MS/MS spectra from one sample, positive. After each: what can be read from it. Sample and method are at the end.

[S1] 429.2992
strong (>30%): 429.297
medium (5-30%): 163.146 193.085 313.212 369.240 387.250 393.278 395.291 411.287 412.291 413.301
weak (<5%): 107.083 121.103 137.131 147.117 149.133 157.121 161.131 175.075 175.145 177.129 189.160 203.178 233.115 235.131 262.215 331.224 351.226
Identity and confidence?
The ion is C27H41O4+. Possibly formed in the source. Retention 8.0 min.

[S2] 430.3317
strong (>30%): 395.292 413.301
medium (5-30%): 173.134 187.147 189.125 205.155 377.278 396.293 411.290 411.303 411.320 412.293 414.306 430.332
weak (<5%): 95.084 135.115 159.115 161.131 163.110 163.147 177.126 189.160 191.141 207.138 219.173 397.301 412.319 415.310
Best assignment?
Ion C27H44NO3+, likely [M+NH4]+ of C27H40O3; structure open. Retention 8.3 min.

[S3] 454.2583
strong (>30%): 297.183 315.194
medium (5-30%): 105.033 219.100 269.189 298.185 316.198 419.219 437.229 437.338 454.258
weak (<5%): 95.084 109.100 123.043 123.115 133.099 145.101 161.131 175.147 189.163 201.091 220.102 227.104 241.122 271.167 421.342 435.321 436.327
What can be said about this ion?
Ion C27H36NO5+, likely [M+NH4]+ of C27H32O5; structure open. Retention 7.9 min.

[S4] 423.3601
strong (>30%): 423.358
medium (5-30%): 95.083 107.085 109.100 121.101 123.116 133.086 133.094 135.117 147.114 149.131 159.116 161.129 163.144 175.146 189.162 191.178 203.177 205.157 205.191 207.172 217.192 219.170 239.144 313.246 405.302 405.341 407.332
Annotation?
The ion is C30H47O+. Retention 8.6 min.

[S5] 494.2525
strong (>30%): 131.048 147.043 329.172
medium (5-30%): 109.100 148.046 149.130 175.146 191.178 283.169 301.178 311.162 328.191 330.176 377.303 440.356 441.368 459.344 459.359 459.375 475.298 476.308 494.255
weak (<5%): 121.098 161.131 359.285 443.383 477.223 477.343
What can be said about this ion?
Ion C29H36NO6+, likely [M+NH4]+ of C29H32O6; structure open. Retention 8.1 min.

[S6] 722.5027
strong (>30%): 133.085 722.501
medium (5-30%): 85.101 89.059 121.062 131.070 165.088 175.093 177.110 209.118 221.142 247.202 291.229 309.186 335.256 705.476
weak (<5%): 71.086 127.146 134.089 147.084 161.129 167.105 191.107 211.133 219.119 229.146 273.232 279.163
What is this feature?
The ion is C37H72NO12+. Class: Phenol ethers. Retention 8.0 min.

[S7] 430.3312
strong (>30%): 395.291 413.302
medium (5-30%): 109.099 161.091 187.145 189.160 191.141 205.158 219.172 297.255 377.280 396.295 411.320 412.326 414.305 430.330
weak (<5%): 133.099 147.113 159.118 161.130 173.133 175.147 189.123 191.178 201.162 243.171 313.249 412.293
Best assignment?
Ion C27H44NO3+, likely [M+NH4]+ of C27H40O3; structure open. Retention 8.6 min.

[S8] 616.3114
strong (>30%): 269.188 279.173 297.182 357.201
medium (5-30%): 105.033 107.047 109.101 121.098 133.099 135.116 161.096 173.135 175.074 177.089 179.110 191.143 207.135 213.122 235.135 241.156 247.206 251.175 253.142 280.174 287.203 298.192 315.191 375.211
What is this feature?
The ion is C33H46NO10+. Retention 7.2 min.

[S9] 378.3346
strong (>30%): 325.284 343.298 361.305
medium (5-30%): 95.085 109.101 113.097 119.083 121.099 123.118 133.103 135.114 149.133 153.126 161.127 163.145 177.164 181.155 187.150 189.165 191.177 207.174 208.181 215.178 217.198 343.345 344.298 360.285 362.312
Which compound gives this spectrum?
The ion is C24H44NO2+. Retention 7.7 min.

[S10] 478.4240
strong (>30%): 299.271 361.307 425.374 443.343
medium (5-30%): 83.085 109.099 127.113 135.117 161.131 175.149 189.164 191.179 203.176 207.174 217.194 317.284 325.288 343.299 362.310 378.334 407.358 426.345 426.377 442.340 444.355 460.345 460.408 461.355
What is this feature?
Ion C30H56NO3+, likely [M+NH4]+ of C30H52O3; structure open. Retention 7.4 min.

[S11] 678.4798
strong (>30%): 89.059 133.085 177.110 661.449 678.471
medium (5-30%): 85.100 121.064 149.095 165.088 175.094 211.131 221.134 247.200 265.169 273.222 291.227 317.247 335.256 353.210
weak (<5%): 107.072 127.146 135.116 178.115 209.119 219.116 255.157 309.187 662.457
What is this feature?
Ion C35H68NO11+, likely [M+NH4]+ of C35H64O11; structure open. Retention 8.0 min.
Chance of each structure for C35H64O11 [M+NH4]+: CCCCCCCCCc1ccc(OCCOCCOCCOCCOCCOCCOCCOCCOCCOCCO)cc1 0.27 | CCCCCCC(C)(C)c1ccc(OCCOCCOCCOCCOCCOCCOCCOCCOCCOCCO)cc1 0.16 | CC(C)CC(C)CC(C)c1ccc(OCCOCCOCCOCCOCCOCCOCCOCCOCCOCCO)cc1 0.04 | not listed 0.53

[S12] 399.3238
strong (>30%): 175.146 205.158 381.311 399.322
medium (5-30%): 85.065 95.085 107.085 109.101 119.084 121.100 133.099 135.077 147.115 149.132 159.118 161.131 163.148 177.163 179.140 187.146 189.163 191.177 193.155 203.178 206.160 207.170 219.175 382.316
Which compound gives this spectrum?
The ion is C27H43O2+. Retention 8.5 min.

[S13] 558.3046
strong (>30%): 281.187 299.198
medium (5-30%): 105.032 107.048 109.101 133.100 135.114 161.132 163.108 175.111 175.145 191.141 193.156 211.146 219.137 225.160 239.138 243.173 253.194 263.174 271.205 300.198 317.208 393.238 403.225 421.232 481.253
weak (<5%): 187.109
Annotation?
Ion C31H44NO8+, likely [M+NH4]+ of C31H40O8; structure open. Retention 8.6 min.

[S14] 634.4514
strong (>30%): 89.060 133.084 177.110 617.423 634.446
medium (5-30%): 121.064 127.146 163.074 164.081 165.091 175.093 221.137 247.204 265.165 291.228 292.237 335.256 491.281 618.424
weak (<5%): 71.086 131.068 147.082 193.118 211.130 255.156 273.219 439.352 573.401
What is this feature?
The ion is C33H64NO10+. Retention 8.0 min.

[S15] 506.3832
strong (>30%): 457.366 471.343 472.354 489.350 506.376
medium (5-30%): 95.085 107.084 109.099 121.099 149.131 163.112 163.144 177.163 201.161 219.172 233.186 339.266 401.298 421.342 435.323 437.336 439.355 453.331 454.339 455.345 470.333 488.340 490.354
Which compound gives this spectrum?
Ion C30H52NO5+, likely [M+NH4]+ of C30H48O5; structure open. Retention 8.5 min.

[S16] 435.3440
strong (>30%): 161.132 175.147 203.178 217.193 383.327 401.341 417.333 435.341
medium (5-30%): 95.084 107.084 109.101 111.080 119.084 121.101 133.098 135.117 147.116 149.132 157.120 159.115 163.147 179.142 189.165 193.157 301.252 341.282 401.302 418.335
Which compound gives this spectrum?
The ion is C27H47O4+. Retention 7.3 min.

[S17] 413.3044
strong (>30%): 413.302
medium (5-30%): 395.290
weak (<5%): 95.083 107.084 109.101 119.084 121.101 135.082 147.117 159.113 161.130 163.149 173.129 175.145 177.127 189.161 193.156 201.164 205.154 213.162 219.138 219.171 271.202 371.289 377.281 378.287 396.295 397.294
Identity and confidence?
The ion is C27H41O3+. Retention 8.7 min.

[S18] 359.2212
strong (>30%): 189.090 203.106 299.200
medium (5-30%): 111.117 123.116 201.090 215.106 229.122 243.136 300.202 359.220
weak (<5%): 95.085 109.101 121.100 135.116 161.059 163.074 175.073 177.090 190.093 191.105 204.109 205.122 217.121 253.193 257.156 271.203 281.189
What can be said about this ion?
Ion C22H31O4+, likely [M+H]+ of C22H30O4; structure open. Retention 6.8 min.
Chance of each structure: CC(=O)OC1CC2C(C)C3=CC(=O)OC3=CC2C2(C)CCCC(C)(C)C12 as [M+H]+ 0.10 | CC(=O)OC1CCC2(C)C3CC4OC(=O)C(C)=C4C=C3CCC2C1(C)C as [M+H]+ 0.05 | CC(=O)OCC1(C)CCCC2(C)C3CC4(O)OC(=O)C=C4C(C)C3CCC12 as [M+H-H2O]+ 0.03 | not listed 0.82

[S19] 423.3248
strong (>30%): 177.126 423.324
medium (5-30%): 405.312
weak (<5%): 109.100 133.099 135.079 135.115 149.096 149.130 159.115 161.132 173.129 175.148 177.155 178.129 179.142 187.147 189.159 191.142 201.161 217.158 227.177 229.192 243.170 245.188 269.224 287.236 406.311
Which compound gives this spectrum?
The ion is C29H43O2+. Retention 7.7 min.

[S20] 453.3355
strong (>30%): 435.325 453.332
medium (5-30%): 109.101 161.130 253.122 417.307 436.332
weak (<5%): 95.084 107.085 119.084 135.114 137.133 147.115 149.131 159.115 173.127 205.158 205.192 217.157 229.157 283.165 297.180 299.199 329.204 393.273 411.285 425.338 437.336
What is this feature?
The ion is C30H45O3+. Retention 7.5 min.

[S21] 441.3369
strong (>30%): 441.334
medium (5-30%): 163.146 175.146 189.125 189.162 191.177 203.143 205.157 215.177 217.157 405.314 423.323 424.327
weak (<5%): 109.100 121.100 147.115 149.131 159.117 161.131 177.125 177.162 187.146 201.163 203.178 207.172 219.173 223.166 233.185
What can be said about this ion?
Ion C29H45O3+, likely [M+H]+ of C29H44O3; structure open. Class: Prenol lipids. Retention 7.9 min.

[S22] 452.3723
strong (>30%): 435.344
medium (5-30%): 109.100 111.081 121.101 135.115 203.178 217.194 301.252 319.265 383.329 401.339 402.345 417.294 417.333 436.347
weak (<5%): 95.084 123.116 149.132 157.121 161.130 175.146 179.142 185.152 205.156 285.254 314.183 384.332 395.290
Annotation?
Ion C27H50NO4+, likely [M+NH4]+ of C27H46O4; structure open. Retention 7.1 min.

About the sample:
Sample origin: Euphorbia platyclada
Instrument: Maxis II q-TOF
Preparation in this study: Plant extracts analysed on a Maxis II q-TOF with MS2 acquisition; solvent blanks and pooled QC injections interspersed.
Dataset: Various plant parts
Accession: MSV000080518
